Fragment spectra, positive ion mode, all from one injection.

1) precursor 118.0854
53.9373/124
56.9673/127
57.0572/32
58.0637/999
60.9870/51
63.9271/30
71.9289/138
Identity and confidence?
Ion formula C5H12NO2+; adduct and structure open. Elutes at 0.2 min.
Peak assignments: 58.0637 = C3H8N+

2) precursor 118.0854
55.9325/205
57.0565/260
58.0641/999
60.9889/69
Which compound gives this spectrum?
Ion formula C5H12NO2+; adduct and structure open. Elutes at 0.2 min.
Peak assignments: 58.0641 = C3H8N+

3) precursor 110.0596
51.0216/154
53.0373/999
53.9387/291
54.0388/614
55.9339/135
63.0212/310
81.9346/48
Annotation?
Ion formula C6H8NO+; adduct and structure open. Elutes at 0.5 min.
Peak assignments: 51.0216 = C4H3+; 53.0373 = C4H5+; 63.0212 = C5H3+

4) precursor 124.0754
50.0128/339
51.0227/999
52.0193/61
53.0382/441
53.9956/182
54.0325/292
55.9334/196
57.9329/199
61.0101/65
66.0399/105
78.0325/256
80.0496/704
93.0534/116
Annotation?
C7H10NO+; most likely C7H9NO as [M+H]+. No structure assigned. Elutes at 0.5 min.
Peak assignments: 51.0227 = C4H3+; 53.0382 = C4H5+; 53.9956 = C2NO+; 54.0325 = C3H4N+; 78.0325 = C5H4N+; 80.0496 = C5H6N+

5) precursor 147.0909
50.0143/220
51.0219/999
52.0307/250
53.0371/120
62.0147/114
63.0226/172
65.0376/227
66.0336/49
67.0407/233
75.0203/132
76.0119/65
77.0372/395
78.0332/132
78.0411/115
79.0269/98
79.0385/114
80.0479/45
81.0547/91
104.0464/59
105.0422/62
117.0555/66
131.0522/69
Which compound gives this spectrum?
C9H11N2+; most likely C9H10N2 as [M+H]+. No structure assigned. Elutes at 0.8 min.
Peak assignments: 51.0219 = C4H3+; 53.0371 = C4H5+; 63.0226 = C5H3+; 65.0376 = C5H5+; 66.0336 = C4H4N+; 77.0372 = C6H5+; 78.0332 = C5H4N+; 80.0479 = C5H6N+
Possible structures for C9H10N2 [M+H]+ (probability): 12% Dimethylbenzimidazole, Cc1cc2nc[nH]c2cc1C; 88% something else

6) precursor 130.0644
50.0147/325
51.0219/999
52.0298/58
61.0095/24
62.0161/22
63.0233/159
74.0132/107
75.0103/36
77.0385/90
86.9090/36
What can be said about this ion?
Neutral formula C9H7N ([M+H]+); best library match Quinoline, SMILES c1ccc2ncccc2c1. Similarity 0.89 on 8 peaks. Elutes at 1.0 min.
Peak assignments: 51.0219 = C4H3+; 63.0233 = C5H3+; 77.0385 = C6H5+ phenyl

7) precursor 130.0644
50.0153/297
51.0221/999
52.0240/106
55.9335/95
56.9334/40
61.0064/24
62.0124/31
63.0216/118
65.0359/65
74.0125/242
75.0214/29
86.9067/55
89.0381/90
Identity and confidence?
C9H7N, [M+H]+: Quinoline or an isomer (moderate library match). c1ccc2ncccc2c1. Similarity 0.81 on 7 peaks. Elutes at 1.0 min.
Peak assignments: 51.0221 = C4H3+; 63.0216 = C5H3+

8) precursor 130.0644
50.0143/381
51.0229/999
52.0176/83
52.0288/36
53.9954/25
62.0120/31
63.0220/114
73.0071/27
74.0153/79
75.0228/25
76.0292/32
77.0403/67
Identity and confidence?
[M+H]+ of Quinoline (C9H7N); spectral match. c1ccc2ncccc2c1. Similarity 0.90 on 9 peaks. Elutes at 1.3 min.
Peak assignments: 51.0229 = C4H3+; 63.0220 = C5H3+

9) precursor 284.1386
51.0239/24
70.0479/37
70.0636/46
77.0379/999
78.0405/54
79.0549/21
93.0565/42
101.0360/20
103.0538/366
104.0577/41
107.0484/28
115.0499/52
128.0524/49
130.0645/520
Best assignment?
C16H17N3O2, [M+H]+: cyclo(L-Trp-L-Pro) or an isomer (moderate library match). O=C1NC(Cc2c[nH]c3ccccc23)C(=O)N2CCCC12. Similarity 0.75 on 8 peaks. Elutes at 1.3 min.
Peak assignments: 51.0239 = C4H3+; 70.0636 = C4H8N+; 77.0379 = C6H5+; 103.0538 = C8H7+; 115.0499 = C4H7N2O2+; 130.0645 = C9H8N+

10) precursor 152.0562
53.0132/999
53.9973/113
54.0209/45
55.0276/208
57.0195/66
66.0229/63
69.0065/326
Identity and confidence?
Ion formula C5H6N5O+; adduct and structure open. Elutes at 1.4 min.
Peak assignments: 53.0132 = C2HN2+; 53.9973 = C2NO+; 55.0276 = C2H3N2+; 69.0065 = C2HN2O+

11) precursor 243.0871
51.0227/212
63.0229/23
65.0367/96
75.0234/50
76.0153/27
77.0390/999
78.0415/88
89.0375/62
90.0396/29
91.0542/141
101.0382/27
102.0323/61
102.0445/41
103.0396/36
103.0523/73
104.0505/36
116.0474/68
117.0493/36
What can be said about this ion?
[M+H]+ of C12H10N4O2. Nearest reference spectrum lumichrome, Oc1nc(O)nc2nc3cc(C)c(C)cc3nc12; the fit is partial, so an isomer is as likely. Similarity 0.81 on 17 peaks. Elutes at 1.4 min.
Peak assignments: 51.0227 = C4H3+; 63.0229 = C5H3+; 77.0390 = C6H5+; 89.0375 = C7H5+; 91.0542 = C7H7+; 101.0382 = C8H5+; 102.0323 = C7H4N+; 103.0523 = C8H7+; 104.0505 = C7H6N+

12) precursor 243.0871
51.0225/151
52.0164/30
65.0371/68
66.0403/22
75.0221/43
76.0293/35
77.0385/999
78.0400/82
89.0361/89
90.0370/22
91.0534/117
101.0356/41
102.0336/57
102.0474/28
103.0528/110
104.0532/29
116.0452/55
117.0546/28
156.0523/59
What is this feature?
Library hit: lumichrome; C12H10N4O2; [M+H]+; Cc1cc2nc3nc(O)nc(O)c3nc2cc1C. Elutes at 1.4 min.
Peak assignments: 51.0225 = C4H3+; 52.0164 = C3H2N+; 65.0371 = C5H5+; 77.0385 = C6H5+ phenyl; 91.0534 = C7H7+; 101.0356 = C3H5N2O2+; 102.0336 = C7H4N+; 103.0528 = C8H7+; 116.0452 = C3H6N3O2+

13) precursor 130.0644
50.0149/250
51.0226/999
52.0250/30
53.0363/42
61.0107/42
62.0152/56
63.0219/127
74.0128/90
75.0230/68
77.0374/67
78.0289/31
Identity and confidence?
Quinoline, C9H7N, [M+H]+, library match (level 2). SMILES c1ccc2cccnc2c1. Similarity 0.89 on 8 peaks. Elutes at 1.4 min.
Peak assignments: 51.0226 = C4H3+; 63.0219 = C5H3+; 77.0374 = C6H5+ phenyl

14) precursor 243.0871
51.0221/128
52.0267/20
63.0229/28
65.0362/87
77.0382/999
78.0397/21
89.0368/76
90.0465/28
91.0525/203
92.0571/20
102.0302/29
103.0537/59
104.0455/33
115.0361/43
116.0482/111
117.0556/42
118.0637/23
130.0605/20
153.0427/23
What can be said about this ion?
C12H10N4O2, seen as [M+H]+. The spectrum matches lumichrome, Cc1cc2nc3nc(O)nc(O)c3nc2cc1C (MSI level 2). Elutes at 1.4 min.
Peak assignments: 51.0221 = C4H3+; 63.0229 = C5H3+; 77.0382 = C6H5+ phenyl; 89.0368 = C7H5+; 91.0525 = C7H7+; 103.0537 = C8H7+; 116.0482 = C8H6N+; 118.0637 = C8H8N+

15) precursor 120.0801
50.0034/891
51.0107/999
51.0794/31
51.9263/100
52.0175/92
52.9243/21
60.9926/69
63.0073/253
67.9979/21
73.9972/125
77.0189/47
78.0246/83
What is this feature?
Ion formula C8H10N+; adduct and structure open. Elutes at 1.4 min.
Peak assignments: 50.0034 = C3N+; 52.0175 = C3H2N+

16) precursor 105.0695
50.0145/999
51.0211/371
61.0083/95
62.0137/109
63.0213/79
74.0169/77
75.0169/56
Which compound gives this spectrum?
Ion formula C8H9+; adduct and structure open. Elutes at 1.5 min.
Peak assignments: 51.0211 = C4H3+; 63.0213 = C5H3+

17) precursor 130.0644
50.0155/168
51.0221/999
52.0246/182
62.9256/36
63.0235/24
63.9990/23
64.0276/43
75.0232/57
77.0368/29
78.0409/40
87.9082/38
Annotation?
Formula C9H7N, ion [M+H]+. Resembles Quinoline (c1ccc2ncccc2c1) but not peak for peak; possibly an isomer. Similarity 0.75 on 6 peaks. Elutes at 1.5 min.
Peak assignments: 51.0221 = C4H3+; 63.0235 = C5H3+; 77.0368 = C6H5+

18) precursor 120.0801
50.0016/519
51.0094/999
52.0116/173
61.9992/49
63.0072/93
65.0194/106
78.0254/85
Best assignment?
Ion formula C8H10N+; adduct and structure open. Elutes at 1.5 min.
Peak assignments: 50.0016 = C3N+

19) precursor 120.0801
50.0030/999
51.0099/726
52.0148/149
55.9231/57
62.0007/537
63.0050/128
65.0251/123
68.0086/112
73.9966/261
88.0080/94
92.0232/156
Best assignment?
Ion formula C8H10N+; adduct and structure open. Elutes at 1.5 min.
Peak assignments: 50.0030 = C3N+; 62.0007 = C4N+

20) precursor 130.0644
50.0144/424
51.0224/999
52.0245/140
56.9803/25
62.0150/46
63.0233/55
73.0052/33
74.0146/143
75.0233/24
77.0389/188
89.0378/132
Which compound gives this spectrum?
[M+H]+ of Quinoline (C9H7N); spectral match. n1cccc2ccccc12. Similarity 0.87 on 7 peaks. Elutes at 1.6 min.
Peak assignments: 51.0224 = C4H3+; 63.0233 = C5H3+; 77.0389 = C6H5+ phenyl

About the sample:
Organism or sample type: Antarctic bacteria
Mass spectrometer: Agilent QTOF
Preparation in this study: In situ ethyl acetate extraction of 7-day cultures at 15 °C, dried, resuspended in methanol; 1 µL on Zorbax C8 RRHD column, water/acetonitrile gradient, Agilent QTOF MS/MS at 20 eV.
Medium: YES
Treatment: sodium nitroprusside (SNP)
Data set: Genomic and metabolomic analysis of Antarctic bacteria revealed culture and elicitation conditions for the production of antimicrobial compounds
Tags: Metabolome, Antarctic, Bacteria
Accession: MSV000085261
